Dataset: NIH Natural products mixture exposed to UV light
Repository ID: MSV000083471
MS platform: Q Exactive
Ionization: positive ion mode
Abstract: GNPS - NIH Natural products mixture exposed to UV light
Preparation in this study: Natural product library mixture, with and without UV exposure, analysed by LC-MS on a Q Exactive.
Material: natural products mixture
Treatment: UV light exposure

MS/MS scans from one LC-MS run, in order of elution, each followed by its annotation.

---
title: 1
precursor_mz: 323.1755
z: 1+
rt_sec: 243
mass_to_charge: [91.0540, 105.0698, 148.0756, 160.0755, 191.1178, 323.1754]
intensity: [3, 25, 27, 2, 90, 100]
ion: [null, "C8H9+", "C9H10NO+", null, "C11H15N2O+", "precursor"]
ID: O=C(CCc1ccccc1)N1CC2CC(C1)c1cccc(=O)n1C2 or a close isomer (C20H22N2O2, [M+H]+). Class: Lupin alkaloids.
Structure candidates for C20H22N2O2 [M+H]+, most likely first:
0.41 O=C(CCc1ccccc1)N1CC2CC(C1)c1cccc(=O)n1C2
0.59 not listed

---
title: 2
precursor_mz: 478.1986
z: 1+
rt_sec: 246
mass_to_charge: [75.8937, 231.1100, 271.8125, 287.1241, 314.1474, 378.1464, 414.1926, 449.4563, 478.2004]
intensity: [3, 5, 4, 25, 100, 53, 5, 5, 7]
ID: No confident match or formula.

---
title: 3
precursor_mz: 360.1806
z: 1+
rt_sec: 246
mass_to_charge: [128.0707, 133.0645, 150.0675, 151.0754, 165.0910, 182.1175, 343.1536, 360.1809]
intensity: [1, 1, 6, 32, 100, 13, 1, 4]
ion: [null, "C9H9O+", null, "C9H11O2+", "C10H13O2+", "C10H16NO2+", "C20H23O5+ (loss of NH3)", "precursor"]
ID: Level 3: C20H25NO5 | [M+H]+ | N-(3,4-Dimethoxyphenethyl)-2-(3,4-dimethoxyphenyl)acetamide or isomer | COc1ccc(CCNC(=O)Cc2ccc(OC)c(OC)c2)cc1OC. Belongs to Benzenoids > Benzene and substituted derivatives.

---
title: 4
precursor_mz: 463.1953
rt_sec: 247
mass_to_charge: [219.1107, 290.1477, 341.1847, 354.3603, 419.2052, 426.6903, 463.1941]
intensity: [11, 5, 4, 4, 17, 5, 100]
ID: No confident match or formula.

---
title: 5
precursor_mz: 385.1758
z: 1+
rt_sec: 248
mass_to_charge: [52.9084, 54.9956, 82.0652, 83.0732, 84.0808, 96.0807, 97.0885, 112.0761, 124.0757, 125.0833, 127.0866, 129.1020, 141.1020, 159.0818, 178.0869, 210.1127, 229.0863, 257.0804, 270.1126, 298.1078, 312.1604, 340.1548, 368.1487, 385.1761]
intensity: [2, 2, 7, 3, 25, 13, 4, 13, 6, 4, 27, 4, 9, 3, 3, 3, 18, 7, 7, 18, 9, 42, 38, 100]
ion: [null, null, "C5H8N+", null, "C5H10N+", "C6H10N+", null, "C6H10NO+", "C7H10NO+", null, "C6H11N2O+", "C6H13N2O+", "C7H13N2O+", null, "C10H12NO2+", "C11H16NO3+", "C14H13O3+", "C15H13O4+", "C16H16NO3+", "C17H16NO4+ (loss of C4H9NO)", null, "C20H22NO4+ (loss of CH3NO)", "C21H22NO5+ (loss of NH3)", "precursor"]
ID: NC(=O)C1CCN(C(=O)COc2ccc3c4c(c(=O)oc3c2)CCCC4)CC1 or a close isomer (C21H24N2O5, [M+H]+). Class: Coumarins and derivatives.
Structure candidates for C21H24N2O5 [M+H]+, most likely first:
0.21 Cc1c(OCC(=O)N2CCC(C(N)=O)CC2)ccc2c3c(c(=O)oc12)CCC3
0.20 NC(=O)C1CCN(C(=O)COc2ccc3c4c(c(=O)oc3c2)CCCC4)CC1
0.59 not listed

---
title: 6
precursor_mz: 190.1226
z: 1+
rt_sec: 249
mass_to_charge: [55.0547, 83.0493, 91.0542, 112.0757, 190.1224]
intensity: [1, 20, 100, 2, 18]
ion: [null, "C5H7O+", "C7H7+ (loss of C5H9NO)", null, "precursor"]
ID: The ion is C12H16NO+. Class: Benzene and substituted derivatives.

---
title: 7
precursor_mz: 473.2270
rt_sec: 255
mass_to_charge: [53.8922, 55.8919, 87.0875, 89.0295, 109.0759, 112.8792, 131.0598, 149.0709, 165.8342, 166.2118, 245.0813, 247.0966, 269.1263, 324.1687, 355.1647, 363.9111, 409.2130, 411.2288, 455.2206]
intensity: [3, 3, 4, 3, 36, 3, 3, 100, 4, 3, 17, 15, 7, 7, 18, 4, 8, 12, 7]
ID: No annotation.

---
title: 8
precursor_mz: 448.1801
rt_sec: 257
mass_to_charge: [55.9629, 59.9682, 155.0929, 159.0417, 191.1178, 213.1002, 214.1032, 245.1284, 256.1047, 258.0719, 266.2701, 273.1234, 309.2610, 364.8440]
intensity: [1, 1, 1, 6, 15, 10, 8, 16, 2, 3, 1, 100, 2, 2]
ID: No confident match or formula.

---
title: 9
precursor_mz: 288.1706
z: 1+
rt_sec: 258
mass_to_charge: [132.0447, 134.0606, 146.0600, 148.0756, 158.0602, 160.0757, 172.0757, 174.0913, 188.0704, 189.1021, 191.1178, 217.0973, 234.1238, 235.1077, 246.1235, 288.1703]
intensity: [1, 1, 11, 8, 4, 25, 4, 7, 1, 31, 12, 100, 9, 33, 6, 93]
ion: [null, null, "C9H8NO+", "C9H10NO+", "C10H8NO+", "C10H10NO+", null, "C11H12NO+", null, "C11H13N2O+ (loss of C5H9NO)", "C11H15N2O+ (loss of C5H7NO)", "C12H13N2O2+ (loss of C4H9N)", "C12H16N3O2+ (loss of C4H6)", null, "C13H16N3O2+ (loss of C3H6)", "precursor"]
ID: Ion C16H22N3O2+, likely [M+H]+ of C16H21N3O2; structure open. Class: Lupin alkaloids.
Structure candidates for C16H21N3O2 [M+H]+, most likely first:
0.17 O=C(NC1CCC1)N1CC2CC(C1)c1cccc(=O)n1C2 (in silico)
0.83 not listed

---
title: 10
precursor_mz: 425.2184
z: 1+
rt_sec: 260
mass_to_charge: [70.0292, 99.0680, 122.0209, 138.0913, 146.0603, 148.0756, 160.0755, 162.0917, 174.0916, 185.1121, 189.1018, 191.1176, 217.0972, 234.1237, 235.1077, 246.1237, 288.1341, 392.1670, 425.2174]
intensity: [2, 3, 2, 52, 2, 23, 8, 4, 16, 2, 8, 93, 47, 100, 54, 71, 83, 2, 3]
ion: [null, null, null, "C8H12NO+ from *Nc1ccc(OCC)cc1", "C9H8NO+", "C9H10NO+", "C10H10NO+", "C10H12NO+", "C11H12NO+", null, "C11H13N2O+ from *N1CC2CC(C1)c1cccc(=O)n1C2", "C11H15N2O+ from *N1CC2CC(C1)c1cccc(=O)n1C2", "C12H13N2O2+ from *C(=O)N1CC2CC(C1)c1cccc(=O)n1C2", "C12H16N3O2+ from *NC(=O)N1CC2CC(C1)c1cccc(=O)n1C2", "C12H15N2O3+ from *C(=O)NCCC(=O)Nc1ccc(OCC)cc1", "C13H16N3O2+ from *CNC(=O)N1CC2CC(C1)c1cccc(=O)n1C2", "C15H18N3O3+ from *C(=O)CCNC(=O)N1CC2CC(C1)c1cccc(=O)n1C2", null, "precursor"]
ID: Level 2: C23H28N4O4 | [M+H]+ | CCOc1ccc(NC(=O)CCNC(=O)N2CC3CC(C2)c2cccc(=O)n2C3)cc1. Belongs to Lupin alkaloids.

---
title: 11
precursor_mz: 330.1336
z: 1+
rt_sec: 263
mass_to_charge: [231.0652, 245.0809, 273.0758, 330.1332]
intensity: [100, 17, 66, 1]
ion: ["C13H11O4+ (loss of C5H9NO)", "C14H13O4+ (loss of C4H7NO)", "C15H13O5+ (loss of C3H7N)", "precursor"]
ID: The ion is C18H20NO5+.

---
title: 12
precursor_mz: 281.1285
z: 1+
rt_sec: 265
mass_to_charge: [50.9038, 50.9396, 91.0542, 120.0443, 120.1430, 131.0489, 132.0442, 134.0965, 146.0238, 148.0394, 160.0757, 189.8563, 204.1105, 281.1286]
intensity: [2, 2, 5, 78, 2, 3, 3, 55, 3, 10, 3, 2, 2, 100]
ion: [null, null, "C7H7+ benzyl/tropylium", "C7H6NO+", null, "C9H7O+", "C8H6NO+", "C9H12N+", null, "C8H6NO2+", "C10H10NO+", null, null, "precursor"]
ID: [M+H]+, C17H16N2O2, CN1C(=O)c2ccccc2NC(=O)C1Cc1ccccc1, cyclopeptine [level 2]. Class: Organoheterocyclic compounds / Benzodiazepines.
